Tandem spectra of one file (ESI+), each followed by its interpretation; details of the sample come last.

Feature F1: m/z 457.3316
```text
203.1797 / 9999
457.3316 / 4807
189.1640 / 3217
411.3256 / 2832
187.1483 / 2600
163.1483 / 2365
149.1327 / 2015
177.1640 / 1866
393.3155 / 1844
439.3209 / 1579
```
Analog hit: Maslinic acid | CC1(C)CCC2(C(=O)O)CCC3(C)C(=CCC4C5(C)CC(O)C(O)C(C)(C)C5CCC43C)C2C1 | [M+H]+ | delta -16.0313 | -CH4. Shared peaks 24, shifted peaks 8. Ion C29H45O4+, neutral C29H44O4. The link is tentative. Retention 341 s.
Peak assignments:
  457.3316 = C29H45O4+ (precursor)
  411.3256 = C28H43O2+
  393.3155 = C28H41O+
  203.1797 = C15H23+
  189.1640 = C14H21+
  187.1483 = C14H19+
  177.1640 = C13H21+
  163.1483 = C12H19+
  149.1327 = C11H17+

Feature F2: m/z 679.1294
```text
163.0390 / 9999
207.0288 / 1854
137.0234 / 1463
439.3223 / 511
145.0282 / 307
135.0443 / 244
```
Best formula C33H26O16 as [M+H]+; not identified further. Retention 351 s.
Peak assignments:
  207.0288 = C10H7O5+
  163.0390 = C9H7O3+
  137.0234 = C7H5O3+

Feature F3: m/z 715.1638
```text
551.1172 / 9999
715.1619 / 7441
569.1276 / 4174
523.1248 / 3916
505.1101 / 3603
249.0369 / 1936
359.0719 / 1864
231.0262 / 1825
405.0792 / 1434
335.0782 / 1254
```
Ion C35H32NaO15+, likely [M+Na]+ of C35H32O15; structure open. Likely class: Organooxygen compounds. Retention 338 s.
Peak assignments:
  715.1619 = C35H32NaO15+ (precursor)
  569.1276 = C26H26NaO13+
  551.1172 = C26H24NaO12+
  523.1248 = C27H23O11+
  505.1101 = C25H22NaO10+
  405.0792 = C17H18NaO10+
  249.0369 = C10H10NaO6+
  231.0262 = C10H8NaO5+

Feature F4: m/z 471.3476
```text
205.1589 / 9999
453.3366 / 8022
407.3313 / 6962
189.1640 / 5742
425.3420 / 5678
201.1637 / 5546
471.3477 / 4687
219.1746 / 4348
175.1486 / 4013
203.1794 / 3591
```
Ion formula C30H47O4+; adduct and structure open. Likely class: Prenol lipids. Retention 342 s.
Candidates, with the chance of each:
  euscaphic acid, CC1CCC2(C(=O)O)CCC3(C)C(=CCC4C5(C)CC(O)C(O)C(C)(C)C5CCC43C)C2C1(C)O as [M+H-H2O]+ 30%
  Goreishic acid I, CC1=C2C3=CCC4C5(C)CC(O)C(O)C(C)(C)C5CCC4(C)C3(C)CCC2(C(=O)O)CCC1C as [M+H]+ 4%
  3-Oxopomolic acid, CC1CCC2(C(=O)O)CCC3(C)C(=CCC4C5(C)CCC(=O)C(C)(C)C5CCC43C)C2C1(C)O as [M+H]+ 3%
  none of these 63%
Peak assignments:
  471.3477 = C30H47O4+ (precursor)
  453.3366 = C30H45O3+
  425.3420 = C29H45O2+
  407.3313 = C29H43O+
  219.1746 = C15H23O+
  205.1589 = C14H21O+
  203.1794 = C15H23+
  201.1637 = C15H21+
  189.1640 = C14H21+
  175.1486 = C13H19+

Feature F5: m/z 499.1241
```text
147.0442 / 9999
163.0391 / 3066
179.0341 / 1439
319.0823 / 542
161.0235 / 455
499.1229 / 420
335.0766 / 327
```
Ion formula C25H23O11+; adduct and structure open. Retention 342 s.
Peak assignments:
  499.1229 = C25H23O11+ (precursor)
  319.0823 = C16H15O7+
  179.0341 = C9H7O4+
  163.0391 = C9H7O3+
  161.0235 = C9H5O3+
  147.0442 = C9H7O2+

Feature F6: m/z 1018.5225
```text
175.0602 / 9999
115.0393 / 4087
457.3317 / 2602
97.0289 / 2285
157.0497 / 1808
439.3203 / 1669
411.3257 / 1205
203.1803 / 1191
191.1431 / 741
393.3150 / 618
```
Ion C49H80NO21+, likely [M+NH4]+ of C49H76O21; structure open. Retention 339 s.
Peak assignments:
  457.3317 = C29H45O4+
  439.3203 = C29H43O3+
  411.3257 = C28H43O2+
  393.3150 = C28H41O+
  203.1803 = C15H23+
  191.1431 = C13H19O+
  175.0602 = C7H11O5+
  157.0497 = C7H9O4+
  115.0393 = C5H7O3+
  97.0289 = C5H5O2+

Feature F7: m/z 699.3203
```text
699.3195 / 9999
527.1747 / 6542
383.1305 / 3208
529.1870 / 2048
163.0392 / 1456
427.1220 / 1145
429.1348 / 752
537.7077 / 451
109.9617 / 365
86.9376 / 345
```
Ion C32H52NaO15+, likely [M+Na]+ of C32H52O15; structure open. Likely class: Saccharolipids. Retention 349 s.
Peak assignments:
  699.3195 = C32H52NaO15+ (precursor)
  527.1747 = C22H32NaO13+
  427.1220 = C17H24NaO11+
  163.0392 = C9H7O3+

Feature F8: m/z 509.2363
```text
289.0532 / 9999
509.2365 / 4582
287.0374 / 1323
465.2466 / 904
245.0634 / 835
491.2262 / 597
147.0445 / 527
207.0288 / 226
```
Ion C24H38NaO10+, likely [M+Na]+ of C24H38O10; structure open. Retention 354 s.
Peak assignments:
  509.2365 = C24H38NaO10+ (precursor)
  491.2262 = C24H36NaO9+
  465.2466 = C23H38NaO8+
  289.0532 = C9H14NaO9+
  287.0374 = C9H12NaO9+
  245.0634 = C8H14NaO7+
  147.0445 = C9H7O2+

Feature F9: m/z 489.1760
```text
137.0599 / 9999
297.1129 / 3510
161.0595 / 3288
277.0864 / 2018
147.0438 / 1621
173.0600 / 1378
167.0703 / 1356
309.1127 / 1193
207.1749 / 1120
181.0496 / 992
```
Ion formula C25H29O10+; adduct and structure open. Retention 353 s.
Peak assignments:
  309.1127 = C19H17O4+
  297.1129 = C18H17O4+
  277.0864 = C18H13O3+
  207.1749 = C14H23O+
  181.0496 = C9H9O4+
  173.0600 = C11H9O2+
  167.0703 = C9H11O3+
  161.0595 = C10H9O2+
  147.0438 = C9H7O2+
  137.0599 = C8H9O2+

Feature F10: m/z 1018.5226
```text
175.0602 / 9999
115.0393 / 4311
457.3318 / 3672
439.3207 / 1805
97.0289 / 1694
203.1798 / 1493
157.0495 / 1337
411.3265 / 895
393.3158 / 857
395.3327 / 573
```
Ion C49H80NO21+, likely [M+NH4]+ of C49H76O21; structure open. Retention 341 s.
Peak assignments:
  457.3318 = C29H45O4+
  439.3207 = C29H43O3+
  411.3265 = C28H43O2+
  395.3327 = C28H43O+
  393.3158 = C28H41O+
  203.1798 = C15H23+
  175.0602 = C7H11O5+
  157.0495 = C7H9O4+
  115.0393 = C5H7O3+
  97.0289 = C5H5O2+

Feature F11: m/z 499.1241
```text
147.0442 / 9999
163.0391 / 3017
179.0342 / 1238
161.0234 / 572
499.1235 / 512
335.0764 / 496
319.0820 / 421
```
Ion formula C25H23O11+; adduct and structure open. Retention 346 s.
Peak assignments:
  499.1235 = C25H23O11+ (precursor)
  335.0764 = C16H15O8+
  319.0820 = C16H15O7+
  179.0342 = C9H7O4+
  163.0391 = C9H7O3+
  161.0234 = C9H5O3+
  147.0442 = C9H7O2+

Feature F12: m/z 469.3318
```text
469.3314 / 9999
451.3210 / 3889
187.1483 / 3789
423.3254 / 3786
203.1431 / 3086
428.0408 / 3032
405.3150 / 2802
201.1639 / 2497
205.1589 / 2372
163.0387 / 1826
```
Ion formula C30H45O4+; adduct and structure open. Likely class: Prenol lipids. Retention 349 s.
Peak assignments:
  469.3314 = C30H45O4+ (precursor)
  451.3210 = C30H43O3+
  423.3254 = C29H43O2+
  405.3150 = C29H41O+
  205.1589 = C14H21O+
  203.1431 = C14H19O+
  201.1639 = C15H21+
  187.1483 = C14H19+
  163.0387 = C9H7O3+

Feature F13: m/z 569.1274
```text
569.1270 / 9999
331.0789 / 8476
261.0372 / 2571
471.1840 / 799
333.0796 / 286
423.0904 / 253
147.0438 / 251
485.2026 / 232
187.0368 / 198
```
Ion C26H26NaO13+, likely [M+Na]+ of C26H26O13; structure open. Retention 343 s.
Peak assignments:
  569.1270 = C26H26NaO13+ (precursor)
  331.0789 = C15H16NaO7+
  261.0372 = C11H10NaO6+

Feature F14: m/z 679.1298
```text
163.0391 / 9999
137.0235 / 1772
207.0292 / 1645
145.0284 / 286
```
Ion formula C33H27O16+; adduct and structure open. This ion alone may not settle the call. Retention 347 s.
Peak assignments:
  207.0292 = C10H7O5+
  163.0391 = C9H7O3+
  137.0235 = C7H5O3+

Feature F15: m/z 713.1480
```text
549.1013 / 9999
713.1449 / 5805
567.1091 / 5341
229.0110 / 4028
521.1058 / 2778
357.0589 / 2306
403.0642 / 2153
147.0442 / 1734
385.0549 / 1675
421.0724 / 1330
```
Ion C35H30NaO15+, likely [M+Na]+ of C35H30O15; structure open. Likely class: Organooxygen compounds. Retention 353 s.
Peak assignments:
  713.1449 = C35H30NaO15+ (precursor)
  549.1013 = C26H22NaO12+
  521.1058 = C25H22NaO11+
  403.0642 = C17H16NaO10+
  357.0589 = C16H14NaO8+
  229.0110 = C10H6NaO5+
  147.0442 = C9H7O2+

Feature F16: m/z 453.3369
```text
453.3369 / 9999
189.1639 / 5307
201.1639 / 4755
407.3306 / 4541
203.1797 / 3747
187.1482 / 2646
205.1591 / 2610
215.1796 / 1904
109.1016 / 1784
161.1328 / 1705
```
Ion formula C30H45O3+; adduct and structure open. Likely class: Prenol lipids. Retention 342 s.
Peak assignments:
  453.3369 = C30H45O3+ (precursor)
  407.3306 = C29H43O+
  215.1796 = C16H23+
  205.1591 = C14H21O+
  203.1797 = C15H23+
  201.1639 = C15H21+
  189.1639 = C14H21+
  187.1482 = C14H19+
  161.1328 = C12H17+
  109.1016 = C8H13+

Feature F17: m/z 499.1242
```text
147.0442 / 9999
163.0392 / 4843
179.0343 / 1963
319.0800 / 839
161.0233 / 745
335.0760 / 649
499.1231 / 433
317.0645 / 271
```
Ion formula C25H23O11+; adduct and structure open. Retention 348 s.
Peak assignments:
  499.1231 = C25H23O11+ (precursor)
  335.0760 = C16H15O8+
  179.0343 = C9H7O4+
  163.0392 = C9H7O3+
  161.0233 = C9H5O3+
  147.0442 = C9H7O2+

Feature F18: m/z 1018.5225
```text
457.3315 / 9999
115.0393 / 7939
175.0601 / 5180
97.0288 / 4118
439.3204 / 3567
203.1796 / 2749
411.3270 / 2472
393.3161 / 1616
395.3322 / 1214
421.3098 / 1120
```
Ion C49H80NO21+, likely [M+NH4]+ of C49H76O21; structure open. Retention 338 s.
Peak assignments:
  457.3315 = C29H45O4+
  439.3204 = C29H43O3+
  421.3098 = C29H41O2+
  411.3270 = C28H43O2+
  395.3322 = C28H43O+
  393.3161 = C28H41O+
  203.1796 = C15H23+
  175.0601 = C7H11O5+
  115.0393 = C5H7O3+
  97.0288 = C5H5O2+

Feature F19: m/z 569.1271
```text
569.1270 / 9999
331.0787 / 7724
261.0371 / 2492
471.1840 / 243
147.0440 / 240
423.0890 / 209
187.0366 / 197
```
Ion C26H26NaO13+, likely [M+Na]+ of C26H26O13; structure open. Retention 344 s.
Peak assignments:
  569.1270 = C26H26NaO13+ (precursor)
  331.0787 = C15H16NaO7+
  261.0371 = C11H10NaO6+

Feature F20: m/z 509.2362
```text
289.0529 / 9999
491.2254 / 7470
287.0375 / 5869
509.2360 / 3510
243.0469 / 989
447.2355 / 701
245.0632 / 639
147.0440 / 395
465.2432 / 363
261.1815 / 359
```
Ion C24H38NaO10+, likely [M+Na]+ of C24H38O10; structure open. Retention 355 s.
Peak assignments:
  509.2360 = C24H38NaO10+ (precursor)
  491.2254 = C24H36NaO9+
  447.2355 = C23H36NaO7+
  289.0529 = C9H14NaO9+
  287.0375 = C9H12NaO9+
  245.0632 = C8H14NaO7+

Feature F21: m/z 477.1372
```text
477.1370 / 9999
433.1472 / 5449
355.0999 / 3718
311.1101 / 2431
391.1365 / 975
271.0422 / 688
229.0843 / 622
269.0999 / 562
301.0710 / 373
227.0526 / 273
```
Ion C21H26NaO11+, likely [M+Na]+ of C21H26O11; structure open. Retention 341 s.
Candidates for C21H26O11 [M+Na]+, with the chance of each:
  CC(=CCOC(=O)c1ccccc1)COC1OC(COC(=O)CC(=O)O)C(O)C(O)C1O (in silico) 15%
  none of these 85%
Peak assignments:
  477.1370 = C21H26NaO11+ (precursor)
  433.1472 = C20H26NaO9+
  391.1365 = C18H24NaO8+
  355.0999 = C14H20NaO9+
  311.1101 = C13H20NaO7+
  301.0710 = C16H13O6+
  271.0422 = C9H12NaO8+
  269.0999 = C11H18NaO6+
  229.0843 = C12H14NaO3+
  227.0526 = C8H12NaO6+

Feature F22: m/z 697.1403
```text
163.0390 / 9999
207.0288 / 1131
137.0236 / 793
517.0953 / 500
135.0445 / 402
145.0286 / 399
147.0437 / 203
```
Ion C33H29O17+, likely [M+H]+ of C33H28O17; structure open. Retention 345 s.
Peak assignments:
  207.0288 = C10H7O5+
  163.0390 = C9H7O3+
  137.0236 = C7H5O3+
  135.0445 = C8H7O2+

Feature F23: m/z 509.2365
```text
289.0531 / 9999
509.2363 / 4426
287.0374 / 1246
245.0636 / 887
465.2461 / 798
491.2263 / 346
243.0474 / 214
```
Ion C24H38NaO10+, likely [M+Na]+ of C24H38O10; structure open. Retention 351 s.
Peak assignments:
  509.2363 = C24H38NaO10+ (precursor)
  465.2461 = C23H38NaO8+
  289.0531 = C9H14NaO9+
  287.0374 = C9H12NaO9+
  245.0636 = C8H14NaO7+

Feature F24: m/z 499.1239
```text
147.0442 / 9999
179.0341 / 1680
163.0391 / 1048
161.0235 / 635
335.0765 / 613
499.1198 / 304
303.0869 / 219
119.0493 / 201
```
Ion formula C25H23O11+; adduct and structure open. Retention 343 s.
Peak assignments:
  499.1198 = C25H23O11+ (precursor)
  335.0765 = C16H15O8+
  179.0341 = C9H7O4+
  163.0391 = C9H7O3+
  161.0235 = C9H5O3+
  147.0442 = C9H7O2+

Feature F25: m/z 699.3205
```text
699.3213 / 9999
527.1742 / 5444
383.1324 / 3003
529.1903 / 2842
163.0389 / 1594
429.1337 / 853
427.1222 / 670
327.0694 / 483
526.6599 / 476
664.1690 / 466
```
Ion C32H52NaO15+, likely [M+Na]+ of C32H52O15; structure open. Likely class: Saccharolipids. Retention 348 s.
Peak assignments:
  699.3213 = C32H52NaO15+ (precursor)
  529.1903 = C22H34NaO13+
  527.1742 = C22H32NaO13+
  427.1222 = C17H24NaO11+
  383.1324 = C16H24NaO9+
  327.0694 = C12H16NaO9+
  163.0389 = C9H7O3+

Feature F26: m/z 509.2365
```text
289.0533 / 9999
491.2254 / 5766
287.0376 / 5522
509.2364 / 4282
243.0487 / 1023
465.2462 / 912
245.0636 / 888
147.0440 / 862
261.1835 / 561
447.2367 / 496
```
Ion C24H38NaO10+, likely [M+Na]+ of C24H38O10; structure open. Retention 356 s.
Peak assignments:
  509.2364 = C24H38NaO10+ (precursor)
  491.2254 = C24H36NaO9+
  465.2462 = C23H38NaO8+
  447.2367 = C23H36NaO7+
  289.0533 = C9H14NaO9+
  287.0376 = C9H12NaO9+
  261.1835 = C15H26NaO2+
  245.0636 = C8H14NaO7+
  243.0487 = C8H12NaO7+
  147.0440 = C9H7O2+

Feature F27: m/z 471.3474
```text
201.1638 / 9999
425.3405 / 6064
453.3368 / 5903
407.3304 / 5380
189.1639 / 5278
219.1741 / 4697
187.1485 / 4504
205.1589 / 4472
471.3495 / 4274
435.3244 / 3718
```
Ion formula C30H47O4+; adduct and structure open. Likely class: Prenol lipids. Retention 338 s.
Candidates, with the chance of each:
  euscaphic acid, CC1CCC2(C(=O)O)CCC3(C)C(=CCC4C5(C)CC(O)C(O)C(C)(C)C5CCC43C)C2C1(C)O as [M+H-H2O]+ 30%
  Goreishic acid I, CC1=C2C3=CCC4C5(C)CC(O)C(O)C(C)(C)C5CCC4(C)C3(C)CCC2(C(=O)O)CCC1C as [M+H]+ 4%
  3-Oxopomolic acid, CC1CCC2(C(=O)O)CCC3(C)C(=CCC4C5(C)CCC(=O)C(C)(C)C5CCC43C)C2C1(C)O as [M+H]+ 3%
  none of these 63%
Peak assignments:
  471.3495 = C30H47O4+ (precursor)
  453.3368 = C30H45O3+
  407.3304 = C29H43O+
  219.1741 = C15H23O+
  205.1589 = C14H21O+
  201.1638 = C15H21+
  189.1639 = C14H21+
  187.1485 = C14H19+

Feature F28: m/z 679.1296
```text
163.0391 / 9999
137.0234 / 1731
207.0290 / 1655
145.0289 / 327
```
Ion formula C33H27O16+; adduct and structure open. This ion alone may not settle the call. Retention 346 s.
Peak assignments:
  207.0290 = C10H7O5+
  163.0391 = C9H7O3+
  137.0234 = C7H5O3+

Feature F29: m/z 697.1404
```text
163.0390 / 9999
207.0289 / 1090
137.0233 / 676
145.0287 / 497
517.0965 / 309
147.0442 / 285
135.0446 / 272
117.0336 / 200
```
Ion C33H29O17+, likely [M+H]+ of C33H28O17; structure open. Retention 348 s.
Peak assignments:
  207.0289 = C10H7O5+
  163.0390 = C9H7O3+
  145.0287 = C9H5O2+
  137.0233 = C7H5O3+

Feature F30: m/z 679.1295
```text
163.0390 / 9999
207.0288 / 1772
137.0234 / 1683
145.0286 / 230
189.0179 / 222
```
Ion formula C33H27O16+; adduct and structure open. This ion alone may not settle the call. Retention 348 s.
Peak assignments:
  207.0288 = C10H7O5+
  163.0390 = C9H7O3+
  137.0234 = C7H5O3+

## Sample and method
Source: Euthamia graminifolia
Instrument: Orbitrap Fusion
Setting: botanical garden, adult live plants
Material: stem
Project: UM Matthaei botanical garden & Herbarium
Tags: Plant peptides
